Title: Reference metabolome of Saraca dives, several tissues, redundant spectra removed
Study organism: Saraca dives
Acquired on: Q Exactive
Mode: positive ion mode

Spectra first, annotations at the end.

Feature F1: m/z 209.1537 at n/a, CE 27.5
strong (>30%): 95.0497 [C6H7O+] 109.0652 [C7H9O+] 153.0911 [C9H13O2+] 209.1537 [precursor]
medium (5-30%): 55.0551 [C4H7+] 67.0551 [C5H7+] 69.0707 [C5H9+] 71.0500 [C4H7O+] 79.0549 [C6H7+] 81.0706 [C6H9+] 83.0499 [C5H7O+] 83.0862 [C6H11+] 91.0548 [C7H7+] 93.0705 [C7H9+] 97.0653 [C6H9O+] 99.0446 [C5H7O2+] 105.0702 [C8H9+] 107.0860 [C8H11+] 109.1015 [C8H13+] 111.0808 [C7H11O+] 121.1015 [C9H13+] 123.0805 [C8H11O+] 131.0857 [C10H11+] 133.1013 [C10H13+] 135.0804 [C9H11O+] 149.0595 173.1325 [C13H17+] 191.1431 [C13H19O+]
Feature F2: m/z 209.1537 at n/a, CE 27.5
strong (>30%): 107.0860 [C8H11+] 109.0653 [C7H9O+] 131.0858 [C10H11+]
medium (5-30%): 55.0551 [C4H7+] 67.0551 [C5H7+] 69.0707 [C5H9+] 71.0500 [C4H7O+] 79.0550 [C6H7+] 81.0706 [C6H9+] 83.0499 [C5H7O+] 83.0862 [C6H11+] 91.0549 [C7H7+] 93.0705 [C7H9+] 95.0498 [C6H7O+] 97.0654 [C6H9O+] 105.0704 [C8H9+] 109.1016 [C8H13+] 121.0652 [C8H9O+] 121.1016 [C9H13+] 133.1015 [C10H13+] 135.0806 [C9H11O+] 145.1013 [C11H13+] 149.0963 [C10H13O+] 153.0911 [C9H13O2+] 163.1121 [C11H15O+] 191.1068 191.1432 [C13H19O+] 209.1534 [precursor]
Feature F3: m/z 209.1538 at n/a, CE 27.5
strong (>30%): 55.0552 [C4H7+] 83.0499 [C5H7O+] 83.0863 [C6H11+] 151.1120 [C10H15O+] 167.1433 [C11H19O+]
medium (5-30%): 67.0550 [C5H7+] 69.0709 [C5H9+] 81.0706 [C6H9+] 93.0707 [C7H9+] 95.0500 [C6H7O+] 95.0862 [C7H11+] 97.0652 [C6H9O+] 97.1019 [C7H13+] 107.0861 [C8H11+] 109.0652 [C7H9O+] 109.1018 [C8H13+] 111.0810 [C7H11O+] 121.1015 [C9H13+] 123.1172 [C9H15+] 125.0963 [C8H13O+] 133.1013 [C10H13+] 149.1323 [C11H17+] 209.1538 [precursor]
weak (<5%): 53.0394 55.0186 69.0341 [C4H5O+] 79.0548 105.0702
Feature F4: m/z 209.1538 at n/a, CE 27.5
strong (>30%): 55.0551 [C4H7+] 67.0551 [C5H7+] 69.0343 [C4H5O+] 79.0550 [C6H7+] 81.0706 [C6H9+] 83.0499 [C5H7O+] 91.0548 [C7H7+] 93.0705 [C7H9+] 95.0497 [C6H7O+] 95.0861 [C7H11+] 107.0860 [C8H11+] 109.0653 [C7H9O+] 109.1017 [C8H13+] 121.0652 [C8H9O+] 121.1015 [C9H13+] 125.0964 [C8H13O+] 149.0599 149.0963 [C10H13O+] 151.1120 [C10H15O+] 153.0912 [C9H13O2+] 167.1431 [C11H19O+] 191.1431 [C13H19O+] 209.1539 [precursor]
medium (5-30%): 69.0708 [C5H9+] 83.0864 [C6H11+] 105.0705 [C8H9+] 131.0858 [C10H11+] 149.1327 [C11H17+]
Feature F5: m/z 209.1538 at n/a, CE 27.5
strong (>30%): 81.0706 [C6H9+] 91.0549 [C7H7+] 93.0705 [C7H9+] 95.0498 [C6H7O+] 97.0655 [C6H9O+] 106.0419 [C7H6O+•] 107.0860 [C8H11+] 109.0653 [C7H9O+] 121.0652 [C8H9O+] 149.0599 153.0911 [C9H13O2+] 191.1432 [C13H19O+] 209.1539 [precursor]
medium (5-30%): 55.0188 [C3H3O+] 55.0552 [C4H7+] 67.0551 [C5H7+] 69.0707 [C5H9+] 79.0550 [C6H7+] 83.0499 [C5H7O+] 95.0862 [C7H11+] 105.0702 [C8H9+] 109.1016 [C8H13+] 121.1014 [C9H13+] 133.1015 [C10H13+] 135.0806 [C9H11O+] 163.1481 [C12H19+] 173.1327 [C13H17+] 177.0549
Feature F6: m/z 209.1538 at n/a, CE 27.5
strong (>30%): 55.0552 [C4H7+] 83.0499 [C5H7O+] 83.0863 [C6H11+] 93.0705 [C7H9+] 95.0498 [C6H7O+] 107.0860 [C8H11+] 109.0652 [C7H9O+] 121.1015 [C9H13+] 151.1121 [C10H15O+] 167.1433 [C11H19O+] 209.1538 [precursor]
medium (5-30%): 67.0551 [C5H7+] 69.0708 [C5H9+] 79.0548 [C6H7+] 81.0706 [C6H9+] 91.0548 [C7H7+] 95.0861 [C7H11+] 97.0653 [C6H9O+] 105.0701 [C8H9+] 109.1017 [C8H13+] 111.0812 [C7H11O+] 123.1171 [C9H15+] 125.0962 [C8H13O+] 133.1015 [C10H13+] 135.0808 [C9H11O+] 149.1327 [C11H17+] 153.0911 [C9H13O2+] 191.1431 [C13H19O+]
Feature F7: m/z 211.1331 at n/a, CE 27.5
strong (>30%): 55.0552 [C4H7+] 67.0551 [C5H7+] 79.0550 [C6H7+] 81.0342 [C5H5O+] 81.0706 [C6H9+] 83.0499 [C5H7O+] 83.0863 [C6H11+] 91.0549 [C7H7+] 95.0497 [C6H7O+] 109.1016 [C8H13+] 167.0706 [C9H11O3+] 193.1225 [C12H17O2+]
medium (5-30%): 57.0344 [C3H5O+] 69.0343 [C4H5O+] 69.0707 [C5H9+] 93.0705 [C7H9+] 95.0862 [C7H11+] 105.0703 [C8H9+] 107.0860 [C8H11+] 119.0859 [C9H11+] 121.1015 [C9H13+] 131.0859 [C10H11+] 133.1014 [C10H13+] 135.1172 [C10H15+] 147.1169 [C11H15+] 157.1014 [C12H13+] 175.1122 [C12H15O+] 211.1321 [precursor]
Feature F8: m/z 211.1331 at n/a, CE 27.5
strong (>30%): 55.0552 [C4H7+] 67.0551 [C5H7+] 79.0550 [C6H7+] 81.0343 [C5H5O+] 81.0706 [C6H9+] 83.0499 [C5H7O+] 83.0863 [C6H11+] 91.0549 [C7H7+] 95.0498 [C6H7O+] 193.1226 [C12H17O2+]
medium (5-30%): 57.0344 [C3H5O+] 69.0344 [C4H5O+] 69.0707 [C5H9+] 93.0705 [C7H9+] 95.0862 [C7H11+] 105.0704 [C8H9+] 107.0859 [C8H11+] 109.1016 [C8H13+] 111.0808 [C7H11O+] 119.0859 [C9H11+] 121.1016 [C9H13+] 129.0703 [C10H9+] 131.0857 [C10H11+] 133.1014 [C10H13+] 147.1170 [C11H15+] 157.1015 [C12H13+] 175.1119 [C12H15O+] 211.1324 [precursor]
Feature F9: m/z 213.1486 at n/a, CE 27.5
strong (>30%): 111.0445 [C6H7O2+] 125.0600 [C7H9O2+] 181.1225 [C11H17O2+]
medium (5-30%): 55.0551 [C4H7+] 57.0708 [C4H9+] 79.0551 [C6H7+] 81.0706 [C6H9+] 83.0499 [C5H7O+] 91.0547 [C7H7+] 93.0705 [C7H9+] 95.0861 [C7H11+] 97.0655 [C6H9O+] 105.0704 [C8H9+] 107.0860 [C8H11+] 135.0807 [C9H11O+] 135.1169 [C10H15+] 145.1012 [C11H13+] 153.1275 [C10H17O+] 157.1011 163.1119 [C11H15O+]
weak (<5%): 67.0551 [C5H7+] 69.0706 [C5H9+] 85.0654 [C5H9O+] 109.0652 [C7H9O+] 127.0757 [C7H11O2+] 139.0757 [C8H11O2+] 143.0858 [C11H11+] 195.1380 [C12H19O2+]
Feature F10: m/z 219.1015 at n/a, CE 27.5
strong (>30%): 151.0391 [C8H7O3+]
medium (5-30%): 123.0444 [C7H7O2+] 177.0549 [C10H9O3+] 219.1018 [precursor]
weak (<5%): 67.0551 68.9979 95.0497 109.0288 135.0443 149.0599 163.0392
Feature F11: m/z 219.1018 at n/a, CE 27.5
strong (>30%): 219.1018 [precursor]
medium (5-30%): 60.0453 79.0550 [C6H7+] 91.0549 [C7H7+] 95.0498 [C6H7O+] 102.0555 105.0703 [C8H9+] 107.0497 [C7H7O+] 115.0547 [C9H7+] 117.0703 [C9H9+] 128.0623 [C10H8+•] 129.0701 [C10H9+] 131.0494 [C9H7O+] 131.0858 [C10H11+] 135.0445 [C8H7O2+] 141.0700 [C11H9+] 146.0604 147.0805 [C10H11O+] 151.0391 [C8H7O3+] 157.0647 [C11H9O+] 159.0810 [C11H11O+] 160.0521 [C10H8O2+•] 163.0393 [C9H7O3+] 174.0679 [C11H10O2+•] 175.0755 [C11H11O2+] 189.0912 [C12H13O2+] 191.0341 201.0913 [C13H13O2+]
Feature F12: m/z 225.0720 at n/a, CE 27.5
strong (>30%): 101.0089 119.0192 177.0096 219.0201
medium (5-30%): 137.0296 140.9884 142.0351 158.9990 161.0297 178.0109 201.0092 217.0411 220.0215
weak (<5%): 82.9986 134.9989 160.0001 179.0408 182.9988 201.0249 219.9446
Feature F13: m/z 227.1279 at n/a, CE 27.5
strong (>30%): 83.0862 [C6H11+] 91.0549 [C7H7+] 95.0498 [C6H7O+] 107.0860 [C8H11+] 111.0809 [C7H11O+] 153.0912 [C9H13O2+] 169.0862 [C9H13O3+] 195.1018 [C11H15O3+]
medium (5-30%): 55.0551 [C4H7+] 67.0552 [C5H7+] 68.9980 [C3HO2+] 69.0707 [C5H9+] 79.0549 [C6H7+] 81.0707 [C6H9+] 93.0705 [C7H9+] 95.0864 [C7H11+] 100.1125 101.0240 [C4H5O3+] 109.0653 [C7H9O+] 109.1017 [C8H13+] 121.1019 [C9H13+] 125.0965 [C8H13O+] 135.0806 [C9H11O+] 135.1173 [C10H15+] 137.0598 [C8H9O2+] 155.0706 [C8H11O3+] 167.0706 [C9H11O3+] 185.1180 [C10H17O3+]
Feature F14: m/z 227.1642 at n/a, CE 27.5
strong (>30%): 95.0497 [C6H7O+] 99.0810 [C6H11O+] 133.1015 [C10H13+] 153.0912 [C9H13O2+] 227.1637 [precursor]
medium (5-30%): 55.0551 [C4H7+] 67.0550 [C5H7+] 69.0708 [C5H9+] 71.0499 [C4H7O+] 81.0706 [C6H9+] 91.0546 [C7H7+] 93.0706 [C7H9+] 95.0860 [C7H11+] 97.0653 [C6H9O+] 99.0445 [C5H7O2+] 100.1128 105.0703 [C8H9+] 107.0860 [C8H11+] 109.0653 [C7H9O+] 121.1015 [C9H13+] 127.0754 [C7H11O2+] 139.1120 [C9H15O+] 149.1325 [C11H17+] 167.0706 171.1023 [C9H15O3+] 173.1325 [C13H17+] 191.1430 [C13H19O+] 209.1523
Feature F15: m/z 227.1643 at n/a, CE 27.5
strong (>30%): 67.0550 [C5H7+] 69.0343 [C4H5O+] 69.0707 [C5H9+] 71.0499 [C4H7O+] 79.0549 [C6H7+] 81.0706 [C6H9+] 93.0704 [C7H9+] 95.0497 [C6H7O+] 95.0861 [C7H11+] 105.0703 [C8H9+] 107.0860 [C8H11+] 109.1016 [C8H13+] 121.1014 [C9H13+] 173.1326 [C13H17+] 191.1430 [C13H19O+]
medium (5-30%): 55.0551 [C4H7+] 83.0499 [C5H7O+] 91.0548 [C7H7+] 97.1018 [C7H13+] 111.0808 [C7H11O+] 121.0651 [C8H9O+] 125.0965 [C8H13O+] 133.1015 [C10H13+] 135.0806 149.0960 [C10H13O+] 151.1117 [C10H15O+] 163.1484 [C12H19+] 209.1535 [C13H21O2+]
Feature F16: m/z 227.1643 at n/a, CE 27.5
strong (>30%): 95.0498 [C6H7O+]
medium (5-30%): 67.0551 [C5H7+] 69.0707 [C5H9+] 71.0500 [C4H7O+] 79.0550 [C6H7+] 81.0706 [C6H9+] 85.0655 [C5H9O+] 93.0705 [C7H9+] 95.0860 [C7H11+] 97.0654 [C6H9O+] 99.0446 [C5H7O2+] 99.0810 [C6H11O+] 100.1126 105.0703 [C8H9+] 107.0861 [C8H11+] 109.0653 [C7H9O+] 109.1016 [C8H13+] 121.1015 [C9H13+] 123.1173 [C9H15+] 125.0965 [C8H13O+] 133.1014 [C10H13+] 153.0911 [C9H13O2+] 167.0707 171.1015 [C9H15O3+] 173.1327 [C13H17+] 191.1432 [C13H19O+] 209.1534 [C13H21O2+] 227.1637 [precursor]
Feature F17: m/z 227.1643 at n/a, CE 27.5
strong (>30%): 95.0498 [C6H7O+] 227.1641 [precursor]
medium (5-30%): 67.0550 [C5H7+] 69.0707 [C5H9+] 71.0500 [C4H7O+] 79.0551 [C6H7+] 81.0706 [C6H9+] 85.0656 [C5H9O+] 93.0705 [C7H9+] 95.0860 [C7H11+] 97.0653 [C6H9O+] 99.0446 [C5H7O2+] 99.0810 [C6H11O+] 105.0705 [C8H9+] 107.0861 [C8H11+] 109.0652 [C7H9O+] 109.1016 [C8H13+] 121.1016 [C9H13+] 125.0965 [C8H13O+] 127.0753 [C7H11O2+] 133.1013 [C10H13+] 139.1118 [C9H15O+] 153.0912 [C9H13O2+] 167.0707 171.1019 [C9H15O3+] 173.1328 [C13H17+] 191.1434 [C13H19O+] 209.1537 [C13H21O2+]
Feature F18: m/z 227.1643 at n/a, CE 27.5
strong (>30%): 95.0498 [C6H7O+] 227.1635 [precursor]
medium (5-30%): 55.0552 [C4H7+] 67.0551 [C5H7+] 69.0707 [C5H9+] 71.0500 [C4H7O+] 81.0706 [C6H9+] 91.0549 [C7H7+] 93.0705 [C7H9+] 95.0860 [C7H11+] 97.0655 [C6H9O+] 99.0446 [C5H7O2+] 99.0810 [C6H11O+] 100.1127 105.0703 [C8H9+] 107.0861 [C8H11+] 109.0652 [C7H9O+] 109.1015 [C8H13+] 121.1016 [C9H13+] 127.0756 [C7H11O2+] 133.1014 [C10H13+] 139.1118 [C9H15O+] 153.0912 [C9H13O2+] 167.0706 171.1018 [C9H15O3+] 173.1328 [C13H17+] 181.0501 209.1522
Feature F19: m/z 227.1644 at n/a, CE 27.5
strong (>30%): 95.0497 [C6H7O+]
medium (5-30%): 55.0551 [C4H7+] 69.0707 [C5H9+] 71.0500 [C4H7O+] 81.0706 [C6H9+] 93.0705 [C7H9+] 95.0861 [C7H11+] 97.0654 [C6H9O+] 99.0446 [C5H7O2+] 99.0810 [C6H11O+] 100.1126 105.0704 [C8H9+] 107.0859 [C8H11+] 109.0652 [C7H9O+] 109.1016 [C8H13+] 121.1015 [C9H13+] 123.1173 [C9H15+] 125.0963 [C8H13O+] 127.0757 [C7H11O2+] 133.1014 [C10H13+] 139.1119 [C9H15O+] 149.1329 [C11H17+] 153.0912 [C9H13O2+] 171.1021 [C9H15O3+] 173.1326 [C13H17+] 191.1429 [C13H19O+] 209.1530 [C13H21O2+] 227.1635 [precursor]
Feature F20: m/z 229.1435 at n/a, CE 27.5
strong (>30%): 67.0551 [C5H7+] 109.1016 [C8H13+]
medium (5-30%): 55.0551 [C4H7+] 57.0344 [C3H5O+] 59.0500 [C3H7O+] 81.0706 [C6H9+] 83.0862 [C6H11+] 91.0548 [C7H7+] 95.0861 [C7H11+] 119.0859 [C9H11+] 155.1067 [C9H15O2+] 173.1175 [C9H17O3+] 229.1434 [precursor]
weak (<5%): 65.0394 69.0706 71.0500 [C4H7O+] 85.0654 93.0704 111.0809 137.0963 [C9H13O+]
Feature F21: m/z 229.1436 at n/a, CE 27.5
strong (>30%): 67.0551 [C5H7+] 109.1016 [C8H13+]
medium (5-30%): 55.0552 [C4H7+] 57.0344 [C3H5O+] 59.0500 [C3H7O+] 81.0706 [C6H9+] 83.0862 [C6H11+] 91.0549 [C7H7+] 93.0705 [C7H9+] 95.0861 [C7H11+] 119.0858 [C9H11+] 155.1067 [C9H15O2+] 173.1175 [C9H17O3+] 229.1429 [precursor]
weak (<5%): 57.0708 69.0709 71.0498 79.0549 85.0654 98.9760 105.0703 107.0858 [C8H11+] 111.0810 [C7H11O+] 121.1015 137.0962 [C9H13O+] 147.1164 211.1690
Feature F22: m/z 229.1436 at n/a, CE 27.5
strong (>30%): 67.0551 [C5H7+] 109.1016 [C8H13+]
medium (5-30%): 55.0551 [C4H7+] 57.0344 [C3H5O+] 59.0501 [C3H7O+] 81.0706 [C6H9+] 83.0863 [C6H11+] 91.0548 [C7H7+] 95.0862 [C7H11+] 119.0859 [C9H11+] 155.1066 [C9H15O2+] 173.1174 [C9H17O3+] 229.1436 [precursor]
weak (<5%): 69.0707 71.0500 85.0655 93.0705 107.0858 110.1050 111.0810 137.0963

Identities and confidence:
F1 (209.1537): Ion formula C13H21O2+; adduct and structure open.
F2 (209.1537): Ion formula C13H21O2+; adduct and structure open.
F3 (209.1538): Ion formula C13H21O2+; adduct and structure open.
F4 (209.1538): Ion formula C13H21O2+; adduct and structure open.
F5 (209.1538): Ion formula C13H21O2+; adduct and structure open.
F6 (209.1538): Ion formula C13H21O2+; adduct and structure open.
F7 (211.1331): Ion formula C12H19O3+; adduct and structure open.
Chance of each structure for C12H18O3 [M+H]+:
  47% 2-furan-octanoic acid, O=C(O)CCCCCCCc1ccco1
  53% other
F8 (211.1331): Ion formula C12H19O3+; adduct and structure open.
Chance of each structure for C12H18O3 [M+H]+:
  47% 2-furan-octanoic acid, O=C(O)CCCCCCCc1ccco1
  53% other
F9 (213.1486): Ion formula C12H21O3+; adduct and structure open.
F10 (219.1015): Ion formula C13H15O3+; adduct and structure open.
F11 (219.1018): Ion formula C13H15O3+; adduct and structure open.
F12 (225.0720): No annotation.
F13 (227.1279): Likely formula C12H18O4 ([M+H]+, ion C12H19O4+). Class: Keto acids and derivatives.
F14 (227.1642): Likely formula C13H22O3 ([M+H]+, ion C13H23O3+).
F15 (227.1643): Likely formula C13H22O3 ([M+H]+, ion C13H23O3+).
F16 (227.1643): Likely formula C13H22O3 ([M+H]+, ion C13H23O3+).
F17 (227.1643): Likely formula C13H22O3 ([M+H]+, ion C13H23O3+).
F18 (227.1643): Ion formula C13H23O3+; adduct and structure open.
F19 (227.1644): Likely formula C13H22O3 ([M+H]+, ion C13H23O3+).
F20 (229.1435): Likely formula C12H20O4 ([M+H]+, ion C12H21O4+).
F21 (229.1436): Likely formula C12H20O4 ([M+H]+, ion C12H21O4+).
F22 (229.1436): Likely formula C12H20O4 ([M+H]+, ion C12H21O4+).
